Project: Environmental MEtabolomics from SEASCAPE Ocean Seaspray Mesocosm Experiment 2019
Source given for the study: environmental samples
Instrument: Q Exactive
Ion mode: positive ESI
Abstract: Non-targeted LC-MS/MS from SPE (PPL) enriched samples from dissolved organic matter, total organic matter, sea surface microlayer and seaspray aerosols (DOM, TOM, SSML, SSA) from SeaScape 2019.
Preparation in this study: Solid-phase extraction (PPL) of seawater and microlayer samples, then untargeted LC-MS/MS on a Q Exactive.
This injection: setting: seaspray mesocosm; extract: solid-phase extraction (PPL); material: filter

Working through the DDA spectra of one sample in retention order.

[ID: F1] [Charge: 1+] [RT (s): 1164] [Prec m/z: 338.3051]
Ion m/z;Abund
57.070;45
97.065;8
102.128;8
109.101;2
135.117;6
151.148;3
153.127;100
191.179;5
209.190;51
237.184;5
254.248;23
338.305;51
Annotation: Ion formula C21H40NO2+; adduct and structure open. Confidence 0.98.
Peak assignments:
57.070: C4H9+
97.065: C6H9O+
102.128: C6H16N+
135.117: C10H15+
153.127: C10H17O+
191.179: C14H23+
209.190: C14H25O+
237.184: C15H25O2+
254.248: C16H32NO+ loss of C5H8O
338.305: C21H40NO2+ (precursor)

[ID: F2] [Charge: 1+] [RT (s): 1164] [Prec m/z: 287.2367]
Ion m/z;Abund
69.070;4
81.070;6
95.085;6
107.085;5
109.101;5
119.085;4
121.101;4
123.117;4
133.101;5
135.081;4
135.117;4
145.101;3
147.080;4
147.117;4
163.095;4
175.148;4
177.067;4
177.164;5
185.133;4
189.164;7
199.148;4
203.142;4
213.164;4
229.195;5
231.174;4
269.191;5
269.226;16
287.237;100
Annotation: Ion formula C20H31O+; adduct and structure open. Confidence 1.00.
Peak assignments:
69.070: C5H9+
81.070: C6H9+
95.085: C7H11+
107.085: C8H11+
109.101: C8H13+
119.085: C9H11+
121.101: C9H13+
123.117: C9H15+
133.101: C10H13+
135.081: C9H11O+
135.117: C10H15+
145.101: C11H13+
147.080: C10H11O+
147.117: C11H15+
175.148: C13H19+
177.164: C13H21+
185.133: C14H17+
189.164: C14H21+ loss of C6H10O
199.148: C15H19+ loss of C5H12O
203.142: C14H19O+ loss of C6H12
213.164: C16H21+ loss of C4H10O
229.195: C17H25+ loss of C3H6O
231.174: C16H23O+ loss of C4H8
269.226: C20H29+ loss of H2O
287.237: C20H31O+ (precursor)

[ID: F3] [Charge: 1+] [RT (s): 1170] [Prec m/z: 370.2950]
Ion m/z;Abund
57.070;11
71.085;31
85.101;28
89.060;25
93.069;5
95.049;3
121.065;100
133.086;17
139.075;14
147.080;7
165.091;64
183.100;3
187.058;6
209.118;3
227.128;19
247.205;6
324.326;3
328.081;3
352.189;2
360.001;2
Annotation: Ion C21H40NO4+, likely [M+NH4]+ of C21H36O4; structure open. Likely class: Phenol ethers. Confidence 0.96.
Possible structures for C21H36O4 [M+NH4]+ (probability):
CCCCCCC(C)(C)c1ccc(OCCOCCOCCO)cc1, p=0.29
not listed, p=0.71
Peak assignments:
57.070: C4H9+
71.085: C5H11+
85.101: C6H13+
93.069: C7H9+
121.065: C8H9O+
139.075: C8H11O2+
147.080: C10H11O+
165.091: C10H13O2+
227.128: C12H19O4+

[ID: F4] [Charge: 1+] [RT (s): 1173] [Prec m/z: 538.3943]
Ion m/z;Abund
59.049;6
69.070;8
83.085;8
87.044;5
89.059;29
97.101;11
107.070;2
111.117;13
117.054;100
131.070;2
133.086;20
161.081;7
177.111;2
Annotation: Tentative composition C27H56NO9+. Confidence 0.51.
Peak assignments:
59.049: C3H7O+
69.070: C5H9+
83.085: C6H11+
87.044: C4H7O2+
89.059: C4H9O2+
97.101: C7H13+
111.117: C8H15+
117.054: C5H9O3+
133.086: C6H13O3+
161.081: C7H13O4+

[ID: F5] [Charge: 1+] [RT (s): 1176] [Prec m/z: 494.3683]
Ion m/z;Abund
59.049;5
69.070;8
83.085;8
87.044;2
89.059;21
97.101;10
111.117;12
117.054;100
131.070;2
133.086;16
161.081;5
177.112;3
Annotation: Ion C25H52NO8+, likely [M+NH4]+ of C25H48O8; structure open. Confidence 0.99.
Peak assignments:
59.049: C3H7O+
69.070: C5H9+
83.085: C6H11+
89.059: C4H9O2+
97.101: C7H13+
111.117: C8H15+
117.054: C5H9O3+
133.086: C6H13O3+
161.081: C7H13O4+

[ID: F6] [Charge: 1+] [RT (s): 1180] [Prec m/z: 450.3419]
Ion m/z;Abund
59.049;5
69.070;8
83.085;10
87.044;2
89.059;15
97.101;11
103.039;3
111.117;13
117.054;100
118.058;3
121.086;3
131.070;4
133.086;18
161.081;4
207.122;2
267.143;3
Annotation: Ion C23H48NO7+, likely [M+NH4]+ of C23H44O7; structure open. Likely class: Carboxylic acids and derivatives. Confidence 0.96.
Peak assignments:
59.049: C3H7O+
69.070: C5H9+
83.085: C6H11+
89.059: C4H9O2+
97.101: C7H13+
111.117: C8H15+
117.054: C5H9O3+
133.086: C6H13O3+

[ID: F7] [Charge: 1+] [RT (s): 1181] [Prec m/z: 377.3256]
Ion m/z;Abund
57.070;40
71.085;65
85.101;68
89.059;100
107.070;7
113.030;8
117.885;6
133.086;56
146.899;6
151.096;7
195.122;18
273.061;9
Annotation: Ion C21H45O5+, likely [M+H]+ of C21H44O5; structure open. Likely class: Organooxygen compounds. Confidence 0.97.
Possible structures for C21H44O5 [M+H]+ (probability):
2-[2-[2-(2-tridecoxyethoxy)ethoxy]ethoxy]ethanol, CCCCCCCCCCCCCOCCOCCOCCOCCO, p=0.57
not listed, p=0.43
Peak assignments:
57.070: C4H9+
71.085: C5H11+
85.101: C6H13+
107.070: C4H11O3+
151.096: C6H15O4+
195.122: C8H19O5+

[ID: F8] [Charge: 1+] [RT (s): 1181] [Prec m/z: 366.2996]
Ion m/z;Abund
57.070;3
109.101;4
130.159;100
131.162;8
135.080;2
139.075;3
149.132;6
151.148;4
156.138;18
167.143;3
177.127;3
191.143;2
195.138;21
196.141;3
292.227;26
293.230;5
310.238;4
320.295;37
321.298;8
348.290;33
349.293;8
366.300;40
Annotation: Ion C22H40NO3+, likely [M+H]+ of C22H39NO3; structure open. Confidence 0.90.
Peak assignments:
130.159: C8H20N+
149.132: C11H17+
151.148: C11H19+
156.138: C9H18NO+
195.138: C12H19O2+
292.227: C18H30NO2+ loss of C4H10O
320.295: C21H38NO+ loss of CH2O2
348.290: C22H38NO2+ loss of H2O
366.300: C22H40NO3+ (precursor)

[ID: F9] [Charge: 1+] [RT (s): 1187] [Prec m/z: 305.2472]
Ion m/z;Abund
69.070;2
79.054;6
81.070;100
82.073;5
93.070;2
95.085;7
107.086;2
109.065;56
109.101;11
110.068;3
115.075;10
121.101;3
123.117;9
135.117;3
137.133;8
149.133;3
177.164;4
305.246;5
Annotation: Ion formula C20H33O2+; adduct and structure open. Confidence 1.00.
Peak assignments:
79.054: C6H7+
81.070: C6H9+
95.085: C7H11+
109.065: C7H9O+
109.101: C8H13+
115.075: C6H11O2+
123.117: C9H15+
137.133: C10H17+
305.246: C20H33O2+ (precursor)

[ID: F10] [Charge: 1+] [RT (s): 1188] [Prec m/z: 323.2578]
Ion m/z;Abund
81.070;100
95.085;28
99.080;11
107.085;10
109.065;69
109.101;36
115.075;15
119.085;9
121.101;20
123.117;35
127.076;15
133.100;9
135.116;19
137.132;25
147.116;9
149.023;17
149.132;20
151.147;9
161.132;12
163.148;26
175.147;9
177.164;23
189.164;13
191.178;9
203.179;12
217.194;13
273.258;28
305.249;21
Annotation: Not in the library, but it fragments like FA 20:2 offset by +13.9793 = +O -H2. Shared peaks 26, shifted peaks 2. Formula C20H34O3, [M+H]+. The scaffold is a hypothesis.
Peak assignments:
81.070: C6H9+
95.085: C7H11+
99.080: C6H11O+
107.085: C8H11+
109.065: C7H9O+
109.101: C8H13+
119.085: C9H11+
121.101: C9H13+
123.117: C9H15+
133.100: C10H13+
135.116: C10H15+
137.132: C10H17+
147.116: C11H15+
149.132: C11H17+
151.147: C11H19+
161.132: C12H17+
163.148: C12H19+
175.147: C13H19+
177.164: C13H21+
189.164: C14H21+
191.178: C14H23+
203.179: C15H23+

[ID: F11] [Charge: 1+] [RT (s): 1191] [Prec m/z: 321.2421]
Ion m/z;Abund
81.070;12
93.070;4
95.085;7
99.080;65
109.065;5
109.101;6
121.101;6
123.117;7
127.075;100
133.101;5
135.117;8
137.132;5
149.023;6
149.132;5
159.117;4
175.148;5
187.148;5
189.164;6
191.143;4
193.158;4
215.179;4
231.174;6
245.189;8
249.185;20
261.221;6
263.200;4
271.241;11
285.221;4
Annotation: Ion formula C20H33O3+; adduct and structure open. Confidence 0.99.
Peak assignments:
81.070: C6H9+
93.070: C7H9+
95.085: C7H11+
99.080: C6H11O+
109.065: C7H9O+
109.101: C8H13+
121.101: C9H13+
123.117: C9H15+
127.075: C7H11O2+
133.101: C10H13+
135.117: C10H15+
137.132: C10H17+
149.132: C11H17+
159.117: C12H15+
175.148: C13H19+
187.148: C14H19+
189.164: C14H21+
231.174: C16H23O+ loss of C4H10O2
245.189: C17H25O+ loss of C3H8O2
249.185: C16H25O2+ loss of C4H8O
261.221: C18H29O+ loss of C2H4O2

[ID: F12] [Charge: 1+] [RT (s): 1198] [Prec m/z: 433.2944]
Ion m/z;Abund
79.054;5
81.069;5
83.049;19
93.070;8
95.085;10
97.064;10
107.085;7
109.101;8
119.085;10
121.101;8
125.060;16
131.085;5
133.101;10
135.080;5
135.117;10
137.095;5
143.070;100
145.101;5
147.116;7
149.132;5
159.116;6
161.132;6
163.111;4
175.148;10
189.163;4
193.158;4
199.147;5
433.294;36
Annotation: Ion formula C26H41O5+; adduct and structure open. Confidence 1.00.
Peak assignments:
79.054: C6H7+
81.069: C6H9+
83.049: C5H7O+
93.070: C7H9+
95.085: C7H11+
97.064: C6H9O+
107.085: C8H11+
109.101: C8H13+
119.085: C9H11+
121.101: C9H13+
125.060: C7H9O2+
131.085: C10H11+
133.101: C10H13+
135.080: C9H11O+
135.117: C10H15+
137.095: C9H13O+
143.070: C7H11O3+
145.101: C11H13+
147.116: C11H15+
149.132: C11H17+
159.116: C12H15+
161.132: C12H17+
175.148: C13H19+
189.163: C14H21+
193.158: C13H21O+
199.147: C15H19+
433.294: C26H41O5+ (precursor)

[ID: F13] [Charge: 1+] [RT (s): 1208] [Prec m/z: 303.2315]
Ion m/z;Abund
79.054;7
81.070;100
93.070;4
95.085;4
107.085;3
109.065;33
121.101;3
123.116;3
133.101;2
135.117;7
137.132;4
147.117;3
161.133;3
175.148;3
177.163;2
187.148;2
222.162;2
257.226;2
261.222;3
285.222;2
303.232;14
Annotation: Ion formula C20H31O2+; adduct and structure open. Confidence 0.99.
Peak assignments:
79.054: C6H7+
81.070: C6H9+
93.070: C7H9+
95.085: C7H11+
109.065: C7H9O+
135.117: C10H15+
303.232: C20H31O2+ (precursor)

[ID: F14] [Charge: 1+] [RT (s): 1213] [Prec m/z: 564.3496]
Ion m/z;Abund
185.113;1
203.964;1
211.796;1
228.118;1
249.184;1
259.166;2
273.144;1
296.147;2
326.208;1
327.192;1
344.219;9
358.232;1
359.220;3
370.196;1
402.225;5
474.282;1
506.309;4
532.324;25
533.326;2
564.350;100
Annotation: Ion C29H51NNaO8+, likely [M+Na]+ of C29H51NO8; structure open. Confidence 0.95.
Peak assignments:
259.166: C15H24NaO2+
296.147: C13H23NNaO5+
344.219: C19H31NNaO3+
359.220: C20H32NaO4+
402.225: C21H33NNaO5+
532.324: C28H47NNaO7+ loss of CH4O
564.350: C29H51NNaO8+ (precursor)

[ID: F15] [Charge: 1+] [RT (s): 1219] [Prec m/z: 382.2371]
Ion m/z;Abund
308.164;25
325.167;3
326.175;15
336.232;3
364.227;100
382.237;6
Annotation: Ion C24H32NO3+, likely [M+H]+ of C24H31NO3; structure open. Confidence 0.98.
Possible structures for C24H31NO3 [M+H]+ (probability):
CC(C)=CC1CC(C)C2CCC(C)c3c2c1c(C)c1nc(CCC(=O)O)oc31, p=0.25
not listed, p=0.75
Peak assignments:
308.164: C20H22NO2+ loss of C4H10O
326.175: C20H24NO3+ loss of C4H8
364.227: C24H30NO2+ loss of H2O
382.237: C24H32NO3+ (precursor)

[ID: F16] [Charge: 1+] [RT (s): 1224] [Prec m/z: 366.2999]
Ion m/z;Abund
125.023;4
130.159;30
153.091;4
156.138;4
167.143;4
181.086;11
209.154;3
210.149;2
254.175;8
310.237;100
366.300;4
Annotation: Ion C22H40NO3+, likely [M+H]+ of C22H39NO3; structure open. Confidence 0.89.
Peak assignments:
130.159: C8H20N+
167.143: C11H19O+
181.086: C10H13O3+
254.175: C14H24NO3+
310.237: C18H32NO3+ loss of C4H8
366.300: C22H40NO3+ (precursor)

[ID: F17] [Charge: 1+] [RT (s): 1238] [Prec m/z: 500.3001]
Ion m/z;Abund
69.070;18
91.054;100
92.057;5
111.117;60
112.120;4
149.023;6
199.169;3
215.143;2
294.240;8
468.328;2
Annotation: Ion C29H42NO6+, likely [M+NH4]+ of C29H38O6; structure open. Likely class: Benzene and substituted derivatives. Confidence 0.94.
Peak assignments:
69.070: C5H9+
91.054: C7H7+
111.117: C8H15+
149.023: C8H5O3+

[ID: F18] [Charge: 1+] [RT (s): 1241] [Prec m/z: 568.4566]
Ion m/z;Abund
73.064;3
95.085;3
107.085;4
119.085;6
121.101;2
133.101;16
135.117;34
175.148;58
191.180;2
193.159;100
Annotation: Ion formula C33H62NO6+; adduct and structure open. Confidence 0.98.
Peak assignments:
119.085: C9H11+
133.101: C10H13+
135.117: C10H15+
175.148: C13H19+
193.159: C13H21O+

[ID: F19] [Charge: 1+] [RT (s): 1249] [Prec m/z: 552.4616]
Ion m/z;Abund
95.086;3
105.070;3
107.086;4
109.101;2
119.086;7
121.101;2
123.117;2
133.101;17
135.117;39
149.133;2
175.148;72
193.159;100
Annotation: Tentative composition C33H62NO5+. Confidence 0.77.
Peak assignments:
107.086: C8H11+
119.086: C9H11+
133.101: C10H13+
135.117: C10H15+
175.148: C13H19+
193.159: C13H21O+

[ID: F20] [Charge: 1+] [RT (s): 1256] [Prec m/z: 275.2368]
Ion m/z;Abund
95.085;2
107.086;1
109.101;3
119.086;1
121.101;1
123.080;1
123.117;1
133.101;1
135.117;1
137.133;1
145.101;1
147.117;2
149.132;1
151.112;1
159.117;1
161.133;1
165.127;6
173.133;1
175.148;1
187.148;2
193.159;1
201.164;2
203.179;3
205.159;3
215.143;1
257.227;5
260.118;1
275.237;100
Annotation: Ion formula C19H31O+; adduct and structure open. Confidence 1.00.
Peak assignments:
95.085: C7H11+
107.086: C8H11+
109.101: C8H13+
119.086: C9H11+
121.101: C9H13+
123.080: C8H11O+
123.117: C9H15+
133.101: C10H13+
135.117: C10H15+
137.133: C10H17+
145.101: C11H13+
147.117: C11H15+
149.132: C11H17+
151.112: C10H15O+
159.117: C12H15+
161.133: C12H17+
165.127: C11H17O+
173.133: C13H17+
175.148: C13H19+
187.148: C14H19+ loss of C5H12O
193.159: C13H21O+ loss of C6H10
201.164: C15H21+ loss of C4H10O
203.179: C15H23+ loss of C4H8O
205.159: C14H21O+ loss of C5H10
257.227: C19H29+ loss of H2O
275.237: C19H31O+ (precursor)

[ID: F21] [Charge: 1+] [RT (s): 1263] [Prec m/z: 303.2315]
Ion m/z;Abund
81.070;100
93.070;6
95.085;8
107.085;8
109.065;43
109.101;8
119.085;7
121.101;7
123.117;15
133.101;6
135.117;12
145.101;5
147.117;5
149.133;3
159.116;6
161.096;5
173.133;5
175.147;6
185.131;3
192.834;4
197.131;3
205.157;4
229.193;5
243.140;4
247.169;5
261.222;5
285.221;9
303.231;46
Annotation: Ion formula C20H31O2+; adduct and structure open. Confidence 0.99.
Peak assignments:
81.070: C6H9+
93.070: C7H9+
95.085: C7H11+
107.085: C8H11+
109.065: C7H9O+
109.101: C8H13+
119.085: C9H11+
121.101: C9H13+
123.117: C9H15+
133.101: C10H13+
135.117: C10H15+
145.101: C11H13+
147.117: C11H15+
159.116: C12H15+
161.096: C11H13O+
173.133: C13H17+
175.147: C13H19+
247.169: C16H23O2+ loss of C4H8
285.221: C20H29O+ loss of H2O
303.231: C20H31O2+ (precursor)

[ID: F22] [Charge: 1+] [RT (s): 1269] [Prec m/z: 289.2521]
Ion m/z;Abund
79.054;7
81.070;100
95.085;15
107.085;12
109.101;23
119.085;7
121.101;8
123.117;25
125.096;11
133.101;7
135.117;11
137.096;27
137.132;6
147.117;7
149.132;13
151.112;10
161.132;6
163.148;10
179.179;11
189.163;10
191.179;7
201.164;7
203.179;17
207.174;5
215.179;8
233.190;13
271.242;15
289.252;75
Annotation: Ion formula C20H33O+; adduct and structure open. Likely class: Prenol lipids. Confidence 1.00.
Peak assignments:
79.054: C6H7+
81.070: C6H9+
95.085: C7H11+
107.085: C8H11+
109.101: C8H13+
119.085: C9H11+
121.101: C9H13+
123.117: C9H15+
125.096: C8H13O+
133.101: C10H13+
135.117: C10H15+
137.096: C9H13O+
137.132: C10H17+
147.117: C11H15+
149.132: C11H17+
151.112: C10H15O+
161.132: C12H17+
163.148: C12H19+
179.179: C13H23+
189.163: C14H21+
191.179: C14H23+ loss of C6H10O
201.164: C15H21+ loss of C5H12O
203.179: C15H23+ loss of C5H10O
207.174: C14H23O+ loss of C6H10
215.179: C16H23+ loss of C4H10O
233.190: C16H25O+ loss of C4H8
271.242: C20H31+ loss of H2O
289.252: C20H33O+ (precursor)
